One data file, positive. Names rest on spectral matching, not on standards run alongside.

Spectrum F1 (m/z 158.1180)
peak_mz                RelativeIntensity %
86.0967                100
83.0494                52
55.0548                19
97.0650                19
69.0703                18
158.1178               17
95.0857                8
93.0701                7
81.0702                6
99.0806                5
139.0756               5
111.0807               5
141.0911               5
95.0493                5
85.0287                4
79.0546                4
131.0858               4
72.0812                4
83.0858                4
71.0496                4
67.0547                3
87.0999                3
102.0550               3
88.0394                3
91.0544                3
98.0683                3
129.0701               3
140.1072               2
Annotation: The ion is C8H16NO2+. (p = 0.99). Eluted at 2.1 min.
Peak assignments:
- 55.0548 = C4H7+ (C4H9NO2 lost)
- 69.0703 = C5H9+ (C3H7NO2 lost)
- 72.0812 = C4H10N+ (C4H6O2 lost)
- 79.0546 = C6H7+ (C2H9NO2 lost)
- 81.0702 = C6H9+ (C2H7NO2 lost)
- 83.0494 = C5H7O+ (C3H9NO lost)
- 85.0287 = C4H5O2+ (C4H11N lost)
- 86.0967 = C5H12N+ (C3H4O2 lost)
- 93.0701 = C7H9+ (CH7NO2 lost)
- 95.0493 = C6H7O+ (C2H9NO lost)
- 95.0857 = C7H11+ (CH5NO2 lost)
- 97.0650 = C6H9O+ (C2H7NO lost)
- 99.0806 = C6H11O+ (C2H5NO lost)
- 111.0807 = C7H11O+ (CH5NO lost)
- 141.0911 = C8H13O2+ (NH3 lost)
- 158.1178 = C8H16NO2+ precursor

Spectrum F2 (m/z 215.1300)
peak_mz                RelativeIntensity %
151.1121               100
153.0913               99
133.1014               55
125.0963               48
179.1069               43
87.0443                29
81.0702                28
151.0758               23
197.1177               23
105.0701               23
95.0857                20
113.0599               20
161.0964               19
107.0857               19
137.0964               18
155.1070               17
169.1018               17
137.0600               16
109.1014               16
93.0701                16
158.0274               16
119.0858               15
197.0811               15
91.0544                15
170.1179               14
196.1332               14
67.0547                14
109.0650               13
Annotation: The ion is C11H19O4+. (p = 0.92). Eluted at 2.2 min.
Peak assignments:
- 67.0547 = C5H7+ (C6H12O4 lost)
- 81.0702 = C6H9+ (C5H10O4 lost)
- 87.0443 = C4H7O2+ (C7H12O2 lost)
- 91.0544 = C7H7+ (C4H12O4 lost)
- 93.0701 = C7H9+ (C4H10O4 lost)
- 95.0857 = C7H11+ (C4H8O4 lost)
- 105.0701 = C8H9+ (C3H10O4 lost)
- 107.0857 = C8H11+ (C3H8O4 lost)
- 109.0650 = C7H9O+ (C4H10O3 lost)
- 109.1014 = C8H13+ (C3H6O4 lost)
- 113.0599 = C6H9O2+ (C5H10O2 lost)
- 119.0858 = C9H11+ (C2H8O4 lost)
- 125.0963 = C8H13O+ (C3H6O3 lost)
- 133.1014 = C10H13+ (CH6O4 lost)
- 137.0600 = C8H9O2+ (C3H10O2 lost)
- 137.0964 = C9H13O+ (C2H6O3 lost)
- 151.0758 = C9H11O2+ (C2H8O2 lost)
- 151.1121 = C10H15O+ (CH2O2 + H2O lost)
- 153.0913 = C9H13O2+ (C2H6O2 lost)
- 155.1070 = C9H15O2+ (C2H4O2 lost)
- 161.0964 = C11H13O+ (3 H2O lost)
- 179.1069 = C11H15O2+ (2 H2O lost)
- 197.1177 = C11H17O3+ (H2O lost)

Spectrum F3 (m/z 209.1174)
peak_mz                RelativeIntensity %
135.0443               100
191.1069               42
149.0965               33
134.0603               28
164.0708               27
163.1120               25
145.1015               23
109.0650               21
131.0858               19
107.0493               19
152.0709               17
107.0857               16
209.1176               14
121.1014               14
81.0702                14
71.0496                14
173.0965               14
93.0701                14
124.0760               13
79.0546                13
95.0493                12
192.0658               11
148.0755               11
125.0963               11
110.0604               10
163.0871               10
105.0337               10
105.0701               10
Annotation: The ion is C12H17O3+. (p = 0.91). Eluted at 2.2 min.
Peak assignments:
- 71.0496 = C4H7O+ (C8H10O2 lost)
- 79.0546 = C6H7+ (C6H10O3 lost)
- 81.0702 = C6H9+ (C6H8O3 lost)
- 93.0701 = C7H9+ (C5H8O3 lost)
- 95.0493 = C6H7O+ (C6H10O2 lost)
- 105.0337 = C7H5O+ (C5H12O2 lost)
- 105.0701 = C8H9+ (C4H8O3 lost)
- 107.0493 = C7H7O+ (C5H10O2 lost)
- 107.0857 = C8H11+ (C4H6O3 lost)
- 109.0650 = C7H9O+ (C5H8O2 lost)
- 121.1014 = C9H13+ (C3H4O3 lost)
- 125.0963 = C8H13O+ (C4H4O2 lost)
- 131.0858 = C10H11+ (C2H6O3 lost)
- 135.0443 = C8H7O2+ (C4H10O lost)
- 145.1015 = C11H13+ (CH2O2 + H2O lost)
- 149.0965 = C10H13O+ (C2H4O2 lost)
- 163.1120 = C11H15O+ (CH2O2 lost)
- 173.0965 = C12H13O+ (2 H2O lost)
- 191.1069 = C12H15O2+ (H2O lost)
- 209.1176 = C12H17O3+ precursor

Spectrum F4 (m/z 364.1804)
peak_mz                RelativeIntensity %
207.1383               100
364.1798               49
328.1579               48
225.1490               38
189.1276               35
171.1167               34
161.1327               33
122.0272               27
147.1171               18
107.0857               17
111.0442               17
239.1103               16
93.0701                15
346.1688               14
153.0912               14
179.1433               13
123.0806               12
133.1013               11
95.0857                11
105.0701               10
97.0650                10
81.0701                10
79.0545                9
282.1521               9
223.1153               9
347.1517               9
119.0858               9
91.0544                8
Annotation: Ion C16H30NO6S+, likely [M+H]+ of C16H29NO6S; structure open. (p = 0.95). Eluted at 2.2 min.
Peak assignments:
- 79.0545 = C6H7+
- 81.0701 = C6H9+
- 91.0544 = C7H7+
- 93.0701 = C7H9+
- 95.0857 = C7H11+
- 97.0650 = C6H9O+
- 105.0701 = C8H9+
- 107.0857 = C8H11+
- 111.0442 = C6H7O2+
- 119.0858 = C9H11+
- 122.0272 = C3H8NO2S+
- 123.0806 = C8H11O+
- 133.1013 = C10H13+
- 147.1171 = C11H15+
- 153.0912 = C9H13O2+
- 161.1327 = C12H17+
- 171.1167 = C13H15+ (C3H15NO6S lost)
- 179.1433 = C12H19O+ (C4H11NO5S lost)
- 189.1276 = C13H17O+ (C3H13NO5S lost)
- 207.1383 = C13H19O2+ (C3H11NO4S lost)
- 223.1153 = C13H19OS+ (C3H11NO5 lost)
- 225.1490 = C13H21O3+ (C3H9NO3S lost)
- 239.1103 = C13H19O2S+ (C3H11NO4 lost)
- 282.1521 = C15H24NO2S+ (CH6O4 lost)
- 328.1579 = C16H26NO4S+ (2 H2O lost)
- 346.1688 = C16H28NO5S+ (H2O lost)
- 347.1517 = C16H27O6S+ (NH3 lost)
- 364.1798 = C16H30NO6S+ precursor

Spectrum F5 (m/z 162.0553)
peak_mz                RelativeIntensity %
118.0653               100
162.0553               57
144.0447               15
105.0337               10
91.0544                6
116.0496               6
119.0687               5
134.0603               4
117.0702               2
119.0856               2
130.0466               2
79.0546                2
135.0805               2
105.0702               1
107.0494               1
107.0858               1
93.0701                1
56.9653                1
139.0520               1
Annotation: Putatively Indole-3-carboxylic acid (C9H7NO2, [M+H]+): O=C(O)c1c[nH]c2ccccc12. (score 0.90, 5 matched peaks). Eluted at 2.2 min.
Peak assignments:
- 91.0544 = C7H7+ (C2HNO2 lost)
- 116.0496 = C8H6N+ (CH2O2 lost)
- 118.0653 = C8H8N+ (CO2 lost)
- 134.0603 = C8H8NO+ (CO lost)
- 144.0447 = C9H6NO+ (H2O lost)
- 162.0553 = C9H8NO2+ precursor

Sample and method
Organism: Homo sapiens
Mass spectrometer: Q Exactive
Preparation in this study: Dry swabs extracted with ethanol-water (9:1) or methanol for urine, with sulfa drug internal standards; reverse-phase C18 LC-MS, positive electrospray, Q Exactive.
Material: urine
Clinical group: healthy
Extract: methanol
Method: C18 positive ESI, Q Exactive
Dataset: Amerindians UrbanizationGradient
Keywords: feces, urine, skin, urban
Repository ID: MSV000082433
